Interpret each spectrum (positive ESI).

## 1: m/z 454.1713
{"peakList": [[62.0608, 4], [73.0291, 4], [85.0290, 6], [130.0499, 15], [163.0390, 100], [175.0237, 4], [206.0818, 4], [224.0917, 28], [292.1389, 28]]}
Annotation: Composition C21H28NO10+; not identified further. Estimated probability 0.94. Observed at 5.4 min.
Peaks:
62.0608 C2H8NO+
73.0291 C3H5O2+
85.0290 C4H5O2+
130.0499 C5H8NO3+
163.0390 C9H7O3+
175.0237 C6H7O6+
206.0818 C11H12NO3+
224.0917 C11H14NO4+
292.1389 C12H22NO7+ loss of C9H6O3

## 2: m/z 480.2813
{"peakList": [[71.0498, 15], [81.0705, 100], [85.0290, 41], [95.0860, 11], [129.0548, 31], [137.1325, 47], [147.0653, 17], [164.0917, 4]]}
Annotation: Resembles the [M+NH4]+ spectrum of Linalyl beta-vicianoside (C=CC(C)(CCC=C(C)C)OC1OC(COC2OCC(O)C(O)C2O)C(O)C(O)C1O, m/z 466.2647); the precursor differs by +CH2. So [M+NH4]+ of C22H38O10. Likely change: one more CH2 (methylated form or homolog). The link is tentative. Observed at 5.4 min.
Peaks:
71.0498 C4H7O+
81.0705 C6H9+
85.0290 C4H5O2+
95.0860 C7H11+
129.0548 C6H9O3+
137.1325 C10H17+
147.0653 C6H11O4+
164.0917 C6H14NO4+

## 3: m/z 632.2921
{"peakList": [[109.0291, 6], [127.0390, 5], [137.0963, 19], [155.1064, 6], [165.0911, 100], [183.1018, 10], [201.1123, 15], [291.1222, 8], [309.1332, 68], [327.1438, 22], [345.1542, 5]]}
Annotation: C29H46NO14+; most likely C29H42O14 as [M+NH4]+. No structure assigned. Estimated probability 0.91. Observed at 5.4 min.
Peaks:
109.0291 C6H5O2+
127.0390 C6H7O3+
137.0963 C9H13O+
155.1064 C9H15O2+
165.0911 C10H13O2+
183.1018 C10H15O3+
201.1123 C10H17O4+
291.1222 C16H19O5+
309.1332 C16H21O6+
327.1438 C16H23O7+
345.1542 C16H25O8+

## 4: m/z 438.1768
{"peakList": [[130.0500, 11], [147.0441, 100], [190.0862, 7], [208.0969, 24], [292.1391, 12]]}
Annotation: Composition C21H28NO9+; not identified further. Estimated probability 0.91. Observed at 5.6 min.
Peaks:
130.0500 C5H8NO3+
147.0441 C9H7O2+
190.0862 C11H12NO2+
208.0969 C11H14NO3+
292.1391 C12H22NO7+ loss of C9H6O2

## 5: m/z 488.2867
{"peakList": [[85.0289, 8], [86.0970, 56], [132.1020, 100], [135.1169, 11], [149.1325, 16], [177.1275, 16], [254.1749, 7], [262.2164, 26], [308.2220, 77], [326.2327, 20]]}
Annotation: Composition C24H42NO9+; not identified further. Class: Carboxylic acids and derivatives. Estimated probability 0.94. Observed at 5.6 min.
Peaks:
85.0289 C4H5O2+
86.0970 C5H12N+
132.1020 C6H14NO2+
135.1169 C10H15+
149.1325 C11H17+
177.1275 C12H17O+
254.1749 C14H24NO3+
262.2164 C17H28NO+
308.2220 C18H30NO3+ loss of C6H12O6
326.2327 C18H32NO4+ loss of C6H10O5

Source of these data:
Organism: Pachystachys lutea
Acquired on: Orbitrap Fusion
Study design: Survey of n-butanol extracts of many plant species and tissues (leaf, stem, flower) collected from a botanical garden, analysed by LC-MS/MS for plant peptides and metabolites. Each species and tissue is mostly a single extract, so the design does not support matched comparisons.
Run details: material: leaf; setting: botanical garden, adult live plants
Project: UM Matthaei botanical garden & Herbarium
Keywords: Plant peptides
Repository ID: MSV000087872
